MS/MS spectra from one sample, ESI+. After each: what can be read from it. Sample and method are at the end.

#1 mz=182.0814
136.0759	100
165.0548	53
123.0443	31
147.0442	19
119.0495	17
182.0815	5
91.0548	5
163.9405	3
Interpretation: [M+H]+, C9H11NO3, NC(Cc1ccc(O)cc1)C(=O)O, Tyrosine [level 2]. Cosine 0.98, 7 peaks. RT = 206 s.
Peak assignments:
- m/z 182.0815 C9H12NO3+ precursor
- m/z 165.0548 C9H9O3+ (loss of NH3)
- m/z 147.0442 C9H7O2+ (loss of H2O + NH3)
- m/z 136.0759 C8H10NO+ (loss of CH2O2)
- m/z 123.0443 C7H7O2+ (loss of C2H5NO)
- m/z 119.0495 C8H7O+ (loss of CH5NO2)
- m/z 91.0548 C7H7+ (loss of C2H5NO3)

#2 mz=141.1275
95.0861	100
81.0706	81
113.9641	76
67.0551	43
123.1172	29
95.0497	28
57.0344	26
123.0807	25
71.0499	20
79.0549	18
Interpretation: Likely formula C9H16O ([M+H]+, ion C9H17O+). RT = 272 s.
Peak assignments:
- m/z 123.1172 C9H15+ (loss of H2O)
- m/z 95.0861 C7H11+ (loss of C2H6O)
- m/z 81.0706 C6H9+ (loss of C3H8O)
- m/z 79.0549 C6H7+ (loss of C3H10O)
- m/z 71.0499 C4H7O+ (loss of C5H10)
- m/z 67.0551 C5H7+ (loss of C4H10O)
- m/z 57.0344 C3H5O+ (loss of C6H12)

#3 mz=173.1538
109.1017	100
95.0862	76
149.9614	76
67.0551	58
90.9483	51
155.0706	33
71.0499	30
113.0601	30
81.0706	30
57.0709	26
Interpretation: Likely formula C10H20O2 ([M+H]+, ion C10H21O2+). RT = 354 s.
Peak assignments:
- m/z 109.1017 C8H13+ (loss of C2H8O2)
- m/z 95.0862 C7H11+ (loss of C3H10O2)
- m/z 81.0706 C6H9+ (loss of C4H12O2)
- m/z 71.0499 C4H7O+
- m/z 67.0551 C5H7+
- m/z 57.0709 C4H9+
Candidates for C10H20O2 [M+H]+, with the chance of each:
- Terpin, CC1(O)CCC(C(C)(C)O)CC1 (11%)
- other (89%)

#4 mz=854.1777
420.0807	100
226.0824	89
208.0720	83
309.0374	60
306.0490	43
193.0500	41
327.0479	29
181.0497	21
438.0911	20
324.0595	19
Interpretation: Unknown. RT = 398 s

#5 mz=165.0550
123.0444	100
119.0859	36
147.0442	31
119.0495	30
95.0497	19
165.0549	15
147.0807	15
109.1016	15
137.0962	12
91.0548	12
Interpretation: Composition C9H9O3+; not identified further. RT = 392 s.
Peak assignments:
- m/z 165.0549 C9H9O3+ precursor
- m/z 147.0442 C9H7O2+ (loss of H2O)
- m/z 123.0444 C7H7O2+ (loss of C2H2O)
- m/z 119.0495 C8H7O+ (loss of CH2O2)
- m/z 95.0497 C6H7O+ (loss of C3H2O2)
- m/z 91.0548 C7H7+ (loss of C2H2O3)

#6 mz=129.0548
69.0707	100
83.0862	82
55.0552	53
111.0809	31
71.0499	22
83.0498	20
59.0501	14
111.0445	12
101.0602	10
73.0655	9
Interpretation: Composition C6H9O3+; not identified further. Possibly formed in the source. RT = 288 s.
Peak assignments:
- m/z 111.0445 C6H7O2+ (loss of H2O)
- m/z 101.0602 C5H9O2+ (loss of CO)
- m/z 83.0498 C5H7O+ (loss of CH2O2)
- m/z 73.0655 C4H9O+ (loss of C2O2)
- m/z 71.0499 C4H7O+ (loss of C2H2O2)
- m/z 59.0501 C3H7O+ (loss of C3H2O2)
- m/z 55.0552 C4H7+ (loss of C2H2O3)

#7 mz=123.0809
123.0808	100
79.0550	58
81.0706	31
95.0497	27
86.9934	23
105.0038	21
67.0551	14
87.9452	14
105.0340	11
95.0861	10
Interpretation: Likely formula C8H10O ([M+H]+, ion C8H11O+). RT = 416 s.
Peak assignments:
- m/z 123.0808 C8H11O+ precursor
- m/z 95.0861 C7H11+ (loss of CO)
- m/z 95.0497 C6H7O+ (loss of C2H4)
- m/z 81.0706 C6H9+ (loss of C2H2O)
- m/z 79.0550 C6H7+ (loss of C2H4O)
- m/z 67.0551 C5H7+ (loss of C3H4O)
Candidates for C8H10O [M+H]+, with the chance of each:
- 1-Phenylethanol, CC(O)c1ccccc1 (6%)
- 4-Ethylphenol, CCc1ccc(O)cc1 (4%)
- other (90%)

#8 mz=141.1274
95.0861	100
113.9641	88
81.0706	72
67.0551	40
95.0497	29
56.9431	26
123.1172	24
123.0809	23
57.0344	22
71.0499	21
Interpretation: Likely formula C9H16O ([M+H]+, ion C9H17O+). RT = 204 s.
Peak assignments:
- m/z 123.1172 C9H15+ (loss of H2O)
- m/z 95.0861 C7H11+ (loss of C2H6O)
- m/z 81.0706 C6H9+ (loss of C3H8O)
- m/z 71.0499 C4H7O+ (loss of C5H10)
- m/z 67.0551 C5H7+ (loss of C4H10O)
- m/z 57.0344 C3H5O+ (loss of C6H12)

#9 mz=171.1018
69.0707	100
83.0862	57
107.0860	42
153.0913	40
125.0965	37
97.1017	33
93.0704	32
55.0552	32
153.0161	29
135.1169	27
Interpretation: Composition C9H15O3+; not identified further. RT = 237 s.
Peak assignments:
- m/z 153.0913 C9H13O2+ (loss of H2O)
- m/z 125.0965 C8H13O+ (loss of CH2O2)
- m/z 107.0860 C8H11+ (loss of CH2O2 + H2O)
- m/z 97.1017 C7H13+ (loss of C2H2O3)
- m/z 93.0704 C7H9+ (loss of C2H6O3)
- m/z 83.0862 C6H11+ (loss of C3H4O3)
- m/z 69.0707 C5H9+
- m/z 55.0552 C4H7+

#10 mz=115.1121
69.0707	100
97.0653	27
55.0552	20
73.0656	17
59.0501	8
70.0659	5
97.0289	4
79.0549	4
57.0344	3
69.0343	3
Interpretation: Likely formula C7H14O ([M+H]+, ion C7H15O+). RT = 324 s.
Peak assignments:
- m/z 73.0656 C4H9O+ (loss of C3H6)
- m/z 69.0707 C5H9+ (loss of C2H6O)
- m/z 59.0501 C3H7O+ (loss of C4H8)
- m/z 55.0552 C4H7+ (loss of C3H8O)

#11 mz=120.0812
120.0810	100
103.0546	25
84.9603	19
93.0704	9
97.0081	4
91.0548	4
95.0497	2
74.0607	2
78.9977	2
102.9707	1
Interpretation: Composition C8H10N+; not identified further. RT = 423 s.
Peak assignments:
- m/z 120.0810 C8H10N+ precursor
- m/z 103.0546 C8H7+ (loss of NH3)
- m/z 93.0704 C7H9+ (loss of HCN)
- m/z 91.0548 C7H7+ (loss of CH3N)

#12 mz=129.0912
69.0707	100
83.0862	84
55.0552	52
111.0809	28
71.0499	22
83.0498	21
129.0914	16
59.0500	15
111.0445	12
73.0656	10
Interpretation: Likely formula C7H12O2 ([M+H]+, ion C7H13O2+). RT = 267 s.
Peak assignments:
- m/z 129.0914 C7H13O2+ precursor
- m/z 111.0809 C7H11O+ (loss of H2O)
- m/z 83.0862 C6H11+ (loss of CH2O2)
- m/z 83.0498 C5H7O+ (loss of C2H6O)
- m/z 73.0656 C4H9O+ (loss of C3H4O)
- m/z 71.0499 C4H7O+ (loss of C3H6O)
- m/z 69.0707 C5H9+ (loss of C2H4O2)
- m/z 59.0500 C3H7O+ (loss of C4H6O)
- m/z 55.0552 C4H7+ (loss of C3H6O2)

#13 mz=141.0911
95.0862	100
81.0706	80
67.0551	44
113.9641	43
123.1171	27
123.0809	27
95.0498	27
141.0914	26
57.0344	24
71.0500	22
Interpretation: Likely formula C8H12O2 ([M+H]+, ion C8H13O2+). RT = 330 s.
Peak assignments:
- m/z 141.0914 C8H13O2+ precursor
- m/z 123.0809 C8H11O+ (loss of H2O)
- m/z 95.0862 C7H11+ (loss of CH2O2)
- m/z 95.0498 C6H7O+ (loss of C2H6O)
- m/z 81.0706 C6H9+ (loss of C2H4O2)
- m/z 71.0500 C4H7O+ (loss of C4H6O)
- m/z 67.0551 C5H7+ (loss of C3H6O2)
- m/z 57.0344 C3H5O+ (loss of C5H8O)

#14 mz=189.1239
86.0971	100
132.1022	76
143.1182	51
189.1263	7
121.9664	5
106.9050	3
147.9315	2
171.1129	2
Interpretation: Likely formula C8H16N2O3 ([M+H]+, ion C8H17N2O3+). RT = 400 s.
Peak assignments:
- m/z 189.1263 C8H17N2O3+ precursor
- m/z 143.1182 C7H15N2O+ (loss of CH2O2)
- m/z 132.1022 C6H14NO2+ (loss of C2H3NO)
- m/z 86.0971 C5H12N+

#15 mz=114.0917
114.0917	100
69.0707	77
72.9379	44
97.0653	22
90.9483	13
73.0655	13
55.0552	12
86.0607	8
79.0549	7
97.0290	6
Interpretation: Composition C6H12NO+; not identified further. RT = 265 s.
Peak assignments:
- m/z 114.0917 C6H12NO+ precursor
- m/z 97.0653 C6H9O+ (loss of NH3)
- m/z 86.0607 C4H8NO+ (loss of C2H4)
- m/z 79.0549 C6H7+ (loss of H2O + NH3)
- m/z 73.0655 C4H9O+ (loss of C2H3N)
- m/z 69.0707 C5H9+ (loss of CH3NO)
- m/z 55.0552 C4H7+ (loss of C2H5NO)

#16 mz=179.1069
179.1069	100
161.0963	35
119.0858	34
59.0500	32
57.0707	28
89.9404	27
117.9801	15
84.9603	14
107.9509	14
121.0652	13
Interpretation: Likely formula C11H14O2 ([M+H]+, ion C11H15O2+). RT = 266 s.
Peak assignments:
- m/z 179.1069 C11H15O2+ precursor
- m/z 161.0963 C11H13O+ (loss of H2O)
- m/z 121.0652 C8H9O+ (loss of C3H6O)
- m/z 119.0858 C9H11+ (loss of C2H4O2)
- m/z 59.0500 C3H7O+
- m/z 57.0707 C4H9+
Candidates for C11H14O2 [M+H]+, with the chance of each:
- 4-tert-Butylbenzoic acid, CC(C)(C)c1ccc(C(=O)O)cc1 (10%)
- 1-[4-(2-hydroxypropan-2-yl)phenyl]ethanone, CC(=O)c1ccc(C(C)(C)O)cc1 (3%)
- 2-tert-butylbenzoic acid, CC(C)(C)c1ccccc1C(=O)O (3%)
- other (84%)

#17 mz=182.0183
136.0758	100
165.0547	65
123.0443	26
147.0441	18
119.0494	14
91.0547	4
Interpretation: No confident match or formula. RT = 196 s

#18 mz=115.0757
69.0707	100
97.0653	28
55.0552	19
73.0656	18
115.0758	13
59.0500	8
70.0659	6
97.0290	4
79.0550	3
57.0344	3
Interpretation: Likely formula C6H10O2 ([M+H]+, ion C6H11O2+). Likely class: Lactones. RT = 308 s.
Peak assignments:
- m/z 115.0758 C6H11O2+ precursor
- m/z 97.0653 C6H9O+ (loss of H2O)
- m/z 73.0656 C4H9O+ (loss of C2H2O)
- m/z 69.0707 C5H9+ (loss of CH2O2)
- m/z 59.0500 C3H7O+ (loss of C3H4O)
- m/z 55.0552 C4H7+ (loss of C2H4O2)

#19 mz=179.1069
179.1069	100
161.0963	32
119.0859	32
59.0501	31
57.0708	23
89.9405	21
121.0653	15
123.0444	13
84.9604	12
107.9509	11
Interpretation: Likely formula C11H14O2 ([M+H]+, ion C11H15O2+). RT = 346 s.
Peak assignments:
- m/z 179.1069 C11H15O2+ precursor
- m/z 161.0963 C11H13O+ (loss of H2O)
- m/z 123.0444 C7H7O2+ (loss of C4H8)
- m/z 121.0653 C8H9O+ (loss of C3H6O)
- m/z 119.0859 C9H11+ (loss of C2H4O2)
- m/z 59.0501 C3H7O+
- m/z 57.0708 C4H9+
Candidates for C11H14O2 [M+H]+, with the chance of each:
- 4-tert-Butylbenzoic acid, CC(C)(C)c1ccc(C(=O)O)cc1 (10%)
- 1-[4-(2-hydroxypropan-2-yl)phenyl]ethanone, CC(=O)c1ccc(C(C)(C)O)cc1 (3%)
- 2-tert-butylbenzoic acid, CC(C)(C)c1ccccc1C(=O)O (3%)
- other (84%)

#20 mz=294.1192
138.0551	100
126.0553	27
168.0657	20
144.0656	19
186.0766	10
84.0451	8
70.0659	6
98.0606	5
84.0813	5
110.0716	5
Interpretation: Level 2: N-Acetylmuramic Acid | C11H19NO8 | [M+H]+ | CC(O)=NC1C(O)OC(CO)C(O)C1OC(C)C(=O)O. RT = 402 s.
Peak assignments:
- m/z 186.0766 C8H12NO4+
- m/z 168.0657 C8H10NO3+
- m/z 144.0656 C6H10NO3+
- m/z 138.0551 C7H8NO2+
- m/z 126.0553 C6H8NO2+
- m/z 98.0606 C5H8NO+
- m/z 84.0451 C4H6NO+

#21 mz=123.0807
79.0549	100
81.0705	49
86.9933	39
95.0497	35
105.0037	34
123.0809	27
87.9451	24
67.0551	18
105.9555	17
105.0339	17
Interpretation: Likely formula C8H10O ([M+H]+, ion C8H11O+). RT = 366 s.
Peak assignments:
- m/z 123.0809 C8H11O+ precursor
- m/z 95.0497 C6H7O+ (loss of C2H4)
- m/z 81.0705 C6H9+ (loss of C2H2O)
- m/z 79.0549 C6H7+ (loss of C2H4O)
- m/z 67.0551 C5H7+ (loss of C3H4O)

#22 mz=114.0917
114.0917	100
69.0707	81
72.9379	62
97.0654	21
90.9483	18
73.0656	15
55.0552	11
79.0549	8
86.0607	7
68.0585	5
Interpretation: Composition C6H12NO+; not identified further. RT = 197 s.
Peak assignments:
- m/z 114.0917 C6H12NO+ precursor
- m/z 97.0654 C6H9O+ (loss of NH3)
- m/z 86.0607 C4H8NO+ (loss of C2H4)
- m/z 79.0549 C6H7+ (loss of H2O + NH3)
- m/z 73.0656 C4H9O+ (loss of C2H3N)
- m/z 69.0707 C5H9+ (loss of CH3NO)
- m/z 55.0552 C4H7+ (loss of C2H5NO)

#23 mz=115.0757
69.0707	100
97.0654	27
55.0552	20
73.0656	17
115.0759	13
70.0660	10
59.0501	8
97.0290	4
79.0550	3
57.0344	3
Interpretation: Likely formula C6H10O2 ([M+H]+, ion C6H11O2+). RT = 244 s.
Peak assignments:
- m/z 115.0759 C6H11O2+ precursor
- m/z 97.0654 C6H9O+ (loss of H2O)
- m/z 73.0656 C4H9O+ (loss of C2H2O)
- m/z 69.0707 C5H9+ (loss of CH2O2)
- m/z 59.0501 C3H7O+ (loss of C3H4O)
- m/z 55.0552 C4H7+ (loss of C2H4O2)

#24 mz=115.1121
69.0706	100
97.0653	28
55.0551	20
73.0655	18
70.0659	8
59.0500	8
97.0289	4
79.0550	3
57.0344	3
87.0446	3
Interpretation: Likely formula C7H14O ([M+H]+, ion C7H15O+). RT = 275 s.
Peak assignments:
- m/z 73.0655 C4H9O+ (loss of C3H6)
- m/z 69.0706 C5H9+ (loss of C2H6O)
- m/z 59.0500 C3H7O+ (loss of C4H8)
- m/z 55.0551 C4H7+ (loss of C3H8O)

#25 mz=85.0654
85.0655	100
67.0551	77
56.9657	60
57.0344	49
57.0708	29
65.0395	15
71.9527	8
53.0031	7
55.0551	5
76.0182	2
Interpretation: Likely formula C5H8O ([M+H]+, ion C5H9O+). RT = 363 s.
Peak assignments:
- m/z 85.0655 C5H9O+ precursor
- m/z 67.0551 C5H7+ (loss of H2O)
- m/z 57.0708 C4H9+ (loss of CO)
- m/z 57.0344 C3H5O+ (loss of C2H4)
- m/z 55.0551 C4H7+ (loss of CH2O)
Candidates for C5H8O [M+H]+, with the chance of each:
- Cyclopentanone, O=C1CCCC1 (42%)
- other (58%)

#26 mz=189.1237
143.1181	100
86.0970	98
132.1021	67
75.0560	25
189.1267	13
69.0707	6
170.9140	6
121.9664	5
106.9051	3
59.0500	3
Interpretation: Likely formula C8H16N2O3 ([M+H]+, ion C8H17N2O3+). Likely class: Carboxylic acids and derivatives. RT = 370 s.
Peak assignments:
- m/z 143.1181 C7H15N2O+ (loss of CH2O2)
- m/z 132.1021 C6H14NO2+ (loss of C2H3NO)
- m/z 86.0970 C5H12N+
- m/z 75.0560 C2H7N2O+
- m/z 69.0707 C5H9+
Candidates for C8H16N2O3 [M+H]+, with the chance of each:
- Gly-Ile, CCC(C)C(NC(=O)CN)C(=O)O (15%)
- Gly-Leu, CC(C)CC(NC(=O)CN)C(=O)O (12%)
- other (73%)

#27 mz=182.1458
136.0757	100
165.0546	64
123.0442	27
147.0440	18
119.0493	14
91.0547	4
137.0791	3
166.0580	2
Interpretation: No annotation. RT = 195 s

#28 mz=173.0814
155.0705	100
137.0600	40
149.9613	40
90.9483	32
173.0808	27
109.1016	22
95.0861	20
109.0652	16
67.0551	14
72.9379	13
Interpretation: Composition C8H13O4+; not identified further. Possibly formed in the source. RT = 404 s.
Peak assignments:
- m/z 173.0808 C8H13O4+ precursor
- m/z 155.0705 C8H11O3+ (loss of H2O)
- m/z 137.0600 C8H9O2+ (loss of 2 H2O)
- m/z 109.0652 C7H9O+ (loss of CH2O2 + H2O)
- m/z 95.0861 C7H11+ (loss of CH2O4)
- m/z 67.0551 C5H7+

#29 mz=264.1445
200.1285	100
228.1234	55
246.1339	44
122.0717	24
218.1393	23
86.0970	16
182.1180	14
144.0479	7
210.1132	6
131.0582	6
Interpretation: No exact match. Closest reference: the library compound, CC(C)CC(NC(C=O)C(O)C(O)C(O)CO)C(=O)O ([M+H]+ 294.1547), shifted by -30.0106 (-CH2O). Formula C11H21NO6, [M+H]+. The link is tentative. RT = 307 s.
Peak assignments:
- m/z 246.1339 C11H20NO5+ (loss of H2O)
- m/z 228.1234 C11H18NO4+ (loss of 2 H2O)
- m/z 218.1393 C10H20NO4+ (loss of CH2O2)
- m/z 210.1132 C11H16NO3+ (loss of 3 H2O)
- m/z 200.1285 C10H18NO3+ (loss of CH2O2 + H2O)
- m/z 182.1180 C10H16NO2+ (loss of CH6O4)
- m/z 86.0970 C5H12N+

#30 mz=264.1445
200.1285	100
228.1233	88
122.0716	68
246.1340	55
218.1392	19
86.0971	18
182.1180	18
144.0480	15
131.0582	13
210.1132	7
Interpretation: Likely formula C11H21NO6 ([M+H]+, ion C11H22NO6+). Likely class: Carboxylic acids and derivatives. RT = 358 s.
Peak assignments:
- m/z 246.1340 C11H20NO5+ (loss of H2O)
- m/z 228.1233 C11H18NO4+ (loss of 2 H2O)
- m/z 218.1392 C10H20NO4+ (loss of CH2O2)
- m/z 210.1132 C11H16NO3+ (loss of 3 H2O)
- m/z 200.1285 C10H18NO3+ (loss of CH2O2 + H2O)
- m/z 182.1180 C10H16NO2+ (loss of CH6O4)
- m/z 86.0971 C5H12N+
Candidates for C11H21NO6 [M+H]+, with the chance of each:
- CC(C)CC(NCC(=O)C(O)C(O)CO)C(=O)O (11%)
- CC(C)CC(NCC1(O)OCC(O)C1O)C(=O)O (in silico) (6%)
- other (83%)

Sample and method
Organism: Mus musculus
Acquired on: Q-Exactive
Study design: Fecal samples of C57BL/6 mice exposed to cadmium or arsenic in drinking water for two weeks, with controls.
This injection: medium: drinking water; strain: C57BL/6; material: feces; method: nanoLC Q-Exactive positive DDA; time: 2 weeks exposure
Project: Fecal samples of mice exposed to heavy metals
